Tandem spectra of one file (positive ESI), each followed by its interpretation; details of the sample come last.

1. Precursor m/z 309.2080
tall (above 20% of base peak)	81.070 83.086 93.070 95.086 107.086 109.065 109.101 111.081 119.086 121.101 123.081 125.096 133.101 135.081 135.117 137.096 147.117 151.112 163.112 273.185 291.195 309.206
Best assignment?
Composition C18H29O4+; not identified further. (p = 1.00). It comes off at 4.7 min.
Annotated peaks: 309.206 = C18H29O4+ (precursor); 291.195 = C18H27O3+ loss of H2O; 273.185 = C18H25O2+ loss of 2 H2O; 163.112 = C11H15O+; 151.112 = C10H15O+; 147.117 = C11H15+; 137.096 = C9H13O+; 135.117 = C10H15+; 135.081 = C9H11O+; 133.101 = C10H13+; 125.096 = C8H13O+; 119.086 = C9H11+; 111.081 = C7H11O+; 109.101 = C8H13+; 109.065 = C7H9O+; 107.086 = C8H11+; 95.086 = C7H11+; 93.070 = C7H9+; 83.086 = C6H11+; 81.070 = C6H9+

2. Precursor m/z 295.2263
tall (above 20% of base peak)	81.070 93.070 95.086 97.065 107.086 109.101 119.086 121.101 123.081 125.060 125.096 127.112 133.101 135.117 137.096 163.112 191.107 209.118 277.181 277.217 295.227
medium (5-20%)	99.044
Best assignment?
C18H31O3+; most likely C18H30O3 as [M+H]+. No structure assigned. (p = 0.94). It comes off at 4.7 min.
Annotated peaks: 295.227 = C18H31O3+ (precursor); 277.217 = C18H29O2+ loss of H2O; 209.118 = C12H17O3+ loss of C6H14; 163.112 = C11H15O+; 137.096 = C9H13O+; 135.117 = C10H15+; 133.101 = C10H13+; 127.112 = C8H15O+; 125.096 = C8H13O+; 125.060 = C7H9O2+; 119.086 = C9H11+; 109.101 = C8H13+; 107.086 = C8H11+; 99.044 = C5H7O2+; 97.065 = C6H9O+; 95.086 = C7H11+; 93.070 = C7H9+; 81.070 = C6H9+

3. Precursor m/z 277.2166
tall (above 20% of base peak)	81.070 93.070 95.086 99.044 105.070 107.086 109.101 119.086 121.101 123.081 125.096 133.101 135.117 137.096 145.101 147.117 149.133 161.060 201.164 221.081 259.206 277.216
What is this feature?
Composition C18H29O2+; not identified further. (p = 1.00). It comes off at 4.7 min.
Annotated peaks: 277.216 = C18H29O2+ (precursor); 259.206 = C18H27O+ loss of H2O; 201.164 = C15H21+ loss of C3H8O2; 149.133 = C11H17+; 147.117 = C11H15+; 145.101 = C11H13+; 137.096 = C9H13O+; 135.117 = C10H15+; 133.101 = C10H13+; 125.096 = C8H13O+; 119.086 = C9H11+; 109.101 = C8H13+; 107.086 = C8H11+; 105.070 = C8H9+; 99.044 = C5H7O2+; 95.086 = C7H11+; 93.070 = C7H9+; 81.070 = C6H9+

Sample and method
Species named by the depositors: Homo sapiens
Mass spectrometer: Q Exactive
Material: surface swab
Setting: house
Extract: ethanol
Study: Homechem LCMS data
Repository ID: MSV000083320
